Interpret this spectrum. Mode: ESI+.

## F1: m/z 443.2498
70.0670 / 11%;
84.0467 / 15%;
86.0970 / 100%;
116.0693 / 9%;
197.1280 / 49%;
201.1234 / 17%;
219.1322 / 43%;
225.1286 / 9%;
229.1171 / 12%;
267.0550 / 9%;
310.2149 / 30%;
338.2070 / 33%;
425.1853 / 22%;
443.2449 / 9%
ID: Composition C20H35N4O7+; not identified further. Confidence 0.92. Elutes at 10.5 min.
Peaks: 86.0970 C5H12N+; 197.1280 C10H17N2O2+; 201.1234 C9H17N2O3+; 225.1286 C16H17O+; 229.1171 C10H17N2O4+; 338.2070 C17H28N3O4+

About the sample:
Source given for the study: vinegar
Mass spectrometer: Agilent 5977B,  TripleTOF5600
Run details: material: commercial vinegar
Title: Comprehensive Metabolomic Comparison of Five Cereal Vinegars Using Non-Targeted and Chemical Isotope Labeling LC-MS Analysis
